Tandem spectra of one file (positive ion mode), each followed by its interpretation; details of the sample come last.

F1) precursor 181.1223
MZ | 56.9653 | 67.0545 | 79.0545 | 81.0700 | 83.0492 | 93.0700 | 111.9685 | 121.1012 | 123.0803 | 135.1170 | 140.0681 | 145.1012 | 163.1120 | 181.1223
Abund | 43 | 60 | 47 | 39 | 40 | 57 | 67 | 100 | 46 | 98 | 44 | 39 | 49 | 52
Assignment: The ion is C11H17O2+. Estimated probability 1.00. tR 175 s.
Assigned peaks: 181.1223 C11H17O2+ (precursor); 163.1120 C11H15O+; 145.1012 C11H13+; 135.1170 C10H15+; 123.0803 C8H11O+; 121.1012 C9H13+; 93.0700 C7H9+; 83.0492 C5H7O+; 81.0700 C6H9+; 79.0545 C6H7+; 67.0545 C5H7+

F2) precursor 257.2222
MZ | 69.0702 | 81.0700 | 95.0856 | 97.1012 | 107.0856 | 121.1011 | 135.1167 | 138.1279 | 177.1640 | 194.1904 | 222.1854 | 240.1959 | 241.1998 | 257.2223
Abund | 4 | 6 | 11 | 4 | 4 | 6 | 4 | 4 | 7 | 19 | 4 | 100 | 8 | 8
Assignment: C14H29N2O2+; most likely C14H28N2O2 as [M+H]+. No structure assigned. Class: Fatty Acyls. Estimated probability 0.79. tR 172 s.
Assigned peaks: 257.2223 C14H29N2O2+ (precursor); 240.1959 C14H26NO2+; 222.1854 C14H24NO+; 194.1904 C13H24N+; 177.1640 C13H21+; 138.1279 C9H16N+; 135.1167 C10H15+; 121.1011 C9H13+; 107.0856 C8H11+; 97.1012 C7H13+; 95.0856 C7H11+; 81.0700 C6H9+; 69.0702 C5H9+
Structure candidates, most likely first: tetradecanediamide, NC(=O)CCCCCCCCCCCCC(N)=O as [M+H]+ (0.44); 13-cyanotridecanoic acid, N#CCCCCCCCCCCCCC(=O)O as [M+NH4]+ (0.07); something else (0.49)

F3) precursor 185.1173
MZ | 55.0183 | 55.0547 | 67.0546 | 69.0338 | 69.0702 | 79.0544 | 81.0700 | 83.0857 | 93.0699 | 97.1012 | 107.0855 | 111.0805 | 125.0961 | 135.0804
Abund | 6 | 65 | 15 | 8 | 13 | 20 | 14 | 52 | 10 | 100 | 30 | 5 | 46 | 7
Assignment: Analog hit: Azelaic acid | O=C(O)CCCCCCCC(=O)O | [M+H-H2O]+ | delta +14.0157 | +CH2. Ion formula C10H17O3+. Reads as one more CH2 (methylated form or homolog). The formula is firmer than the structure. tR 175 s.
Assigned peaks: 135.0804 C9H11O+; 125.0961 C8H13O+; 111.0805 C7H11O+; 107.0855 C8H11+; 97.1012 C7H13+; 93.0699 C7H9+; 83.0857 C6H11+; 81.0700 C6H9+; 79.0544 C6H7+; 69.0702 C5H9+; 69.0338 C4H5O+; 67.0546 C5H7+; 55.0547 C4H7+; 55.0183 C3H3O+

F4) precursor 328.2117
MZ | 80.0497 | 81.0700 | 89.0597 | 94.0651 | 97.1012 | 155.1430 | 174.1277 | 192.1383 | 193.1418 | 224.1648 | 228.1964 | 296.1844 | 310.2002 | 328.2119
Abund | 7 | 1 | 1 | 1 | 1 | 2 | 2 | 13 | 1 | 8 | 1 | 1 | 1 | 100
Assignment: Ion formula probably C17H30NO5+. Estimated probability 0.89. tR 174 s.
Assigned peaks: 328.2119 C17H30NO5+ (precursor); 310.2002 C17H28NO4+; 296.1844 C16H26NO4+; 228.1964 C13H26NO2+; 224.1648 C13H22NO2+; 192.1383 C12H18NO+; 174.1277 C12H16N+; 155.1430 C10H19O+; 97.1012 C7H13+; 94.0651 C6H8N+; 81.0700 C6H9+; 80.0497 C5H6N+

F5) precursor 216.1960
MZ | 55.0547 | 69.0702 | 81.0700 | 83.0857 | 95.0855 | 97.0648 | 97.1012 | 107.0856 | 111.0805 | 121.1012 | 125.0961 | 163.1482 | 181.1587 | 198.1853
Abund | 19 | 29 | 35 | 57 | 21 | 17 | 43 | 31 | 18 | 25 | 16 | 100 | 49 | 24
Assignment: The ion is C12H26NO2+. Class: Fatty Acyls. Estimated probability 1.00. tR 170 s.
Assigned peaks: 198.1853 C12H24NO+; 181.1587 C12H21O+; 163.1482 C12H19+; 121.1012 C9H13+; 111.0805 C7H11O+; 107.0856 C8H11+; 97.1012 C7H13+; 97.0648 C6H9O+; 95.0855 C7H11+; 83.0857 C6H11+; 81.0700 C6H9+; 69.0702 C5H9+; 55.0547 C4H7+

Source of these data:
Source given for the study: environmental samples
MS platform: Q Exactive
Preparation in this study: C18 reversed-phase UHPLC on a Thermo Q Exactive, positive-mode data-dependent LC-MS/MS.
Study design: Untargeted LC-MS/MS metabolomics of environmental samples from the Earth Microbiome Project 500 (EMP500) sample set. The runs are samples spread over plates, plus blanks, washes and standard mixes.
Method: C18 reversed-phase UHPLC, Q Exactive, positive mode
Dataset: EMP 500 Metabolomics
Tags: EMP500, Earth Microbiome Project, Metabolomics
